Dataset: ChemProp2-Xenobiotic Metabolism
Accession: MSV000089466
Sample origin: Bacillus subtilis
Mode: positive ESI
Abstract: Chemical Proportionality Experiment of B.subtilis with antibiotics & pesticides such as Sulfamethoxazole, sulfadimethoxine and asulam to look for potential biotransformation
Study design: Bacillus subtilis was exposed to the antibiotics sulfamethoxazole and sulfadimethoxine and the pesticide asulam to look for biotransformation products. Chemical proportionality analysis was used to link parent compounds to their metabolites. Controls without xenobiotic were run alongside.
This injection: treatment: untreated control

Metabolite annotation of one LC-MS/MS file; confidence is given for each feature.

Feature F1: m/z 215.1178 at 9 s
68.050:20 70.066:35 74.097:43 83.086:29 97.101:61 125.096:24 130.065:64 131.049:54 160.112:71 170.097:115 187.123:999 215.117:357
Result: The ion is C13H15N2O+. Estimated probability 0.99.
Assigned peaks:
- 215.117: C13H15N2O+ precursor
- 187.123: C12H15N2+ (loss of CO)
- 170.097: C12H12N+ (loss of CH3NO)
- 160.112: C11H14N+ (loss of C2HNO)
- 131.049: C9H7O+ (loss of C4H8N2)
- 130.065: C9H8N+ (loss of C4H7NO)

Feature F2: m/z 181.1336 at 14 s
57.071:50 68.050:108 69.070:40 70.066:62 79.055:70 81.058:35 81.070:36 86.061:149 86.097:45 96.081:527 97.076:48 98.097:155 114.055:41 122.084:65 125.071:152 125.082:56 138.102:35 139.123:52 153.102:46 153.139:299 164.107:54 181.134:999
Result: The ion is C10H17N2O+. Estimated probability 0.99.
Assigned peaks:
- 181.134: C10H17N2O+ precursor
- 164.107: C10H14NO+ (loss of NH3)
- 153.139: C9H17N2+ (loss of CO)
- 153.102: C8H13N2O+ (loss of C2H4)
- 139.123: C8H15N2+ (loss of C2H2O)
- 125.071: C6H9N2O+ (loss of C4H8)
- 122.084: C7H10N2+•
- 98.097: C6H12N+ (loss of C4H5NO)
- 97.076: C5H9N2+ (loss of C5H8O)
- 96.081: C6H10N+ (loss of C4H7NO)
- 86.097: C5H12N+ (loss of C5H5NO)
- 86.061: C4H8NO+ (loss of C6H9N)
- 81.070: C6H9+ (loss of C4H8N2O)
- 79.055: C6H7+ (loss of C4H10N2O)
- 70.066: C4H8N+ (loss of C6H9NO)
- 69.070: C5H9+ (loss of C5H8N2O)
- 68.050: C4H6N+ (loss of C6H11NO)
- 57.071: C4H9+ (loss of C6H8N2O)

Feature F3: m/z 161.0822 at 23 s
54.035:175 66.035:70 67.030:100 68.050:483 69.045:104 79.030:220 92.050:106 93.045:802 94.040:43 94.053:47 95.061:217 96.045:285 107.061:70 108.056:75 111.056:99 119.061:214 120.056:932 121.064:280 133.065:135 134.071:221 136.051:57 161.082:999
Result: The ion is C8H9N4+. Estimated probability 1.00.
Assigned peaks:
- 161.082: C8H9N4+ precursor
- 134.071: C7H8N3+ (loss of HCN)
- 121.064: C6H7N3+•
- 120.056: C6H6N3+ (loss of C2H3N)
- 119.061: C7H7N2+ (loss of CH2N2)
- 108.056: C5H6N3+ (loss of C3H3N)
- 107.061: C6H7N2+ (loss of C2H2N2)
- 95.061: C5H7N2+ (loss of C3H2N2)
- 94.040: C4H4N3+ (loss of C4H5N)
- 93.045: C5H5N2+ (loss of C3H4N2)
- 92.050: C6H6N+ (loss of C2H3N3)
- 79.030: C4H3N2+ (loss of C4H6N2)
- 69.045: C3H5N2+ (loss of C5H4N2)
- 68.050: C4H6N+ (loss of C4H3N3)
- 67.030: C3H3N2+ (loss of C5H6N2)
- 66.035: C4H4N+ (loss of C4H5N3)
- 54.035: C3H4N+ (loss of C5H5N3)

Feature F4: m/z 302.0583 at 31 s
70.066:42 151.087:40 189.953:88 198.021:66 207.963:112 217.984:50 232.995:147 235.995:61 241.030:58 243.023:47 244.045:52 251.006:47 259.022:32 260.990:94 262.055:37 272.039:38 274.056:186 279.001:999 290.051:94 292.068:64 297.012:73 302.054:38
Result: Not annotated.

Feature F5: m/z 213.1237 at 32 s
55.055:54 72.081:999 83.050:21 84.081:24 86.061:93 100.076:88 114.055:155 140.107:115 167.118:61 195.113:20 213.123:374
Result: Ion C10H17N2O3+, likely [M+H]+ of C10H16N2O3; structure open. Likely class: Carboxylic acids and derivatives. Estimated probability 0.93.
Assigned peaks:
- 213.123: C10H17N2O3+ precursor
- 167.118: C9H15N2O+ (loss of CH2O2)
- 140.107: C8H14NO+ (loss of C2H3NO2)
- 114.055: C5H8NO2+ (loss of C5H9NO)
- 100.076: C5H10NO+ (loss of C5H7NO2)
- 86.061: C4H8NO+ (loss of C6H9NO2)
- 72.081: C4H10N+ (loss of C6H7NO3)
- 55.055: C4H7+ (loss of C6H10N2O3)
Candidates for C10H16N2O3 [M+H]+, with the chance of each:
- CC(C)C1NC(=O)C2CC(O)CN2C1=O, p=24%
- CC(C)C1NC(=O)C2C(O)CCN2C1=O, p=9%
- CC(C)C1N=C(O)C2CCC(O)N2C1=O (in silico), p=5%
- not listed, p=62%
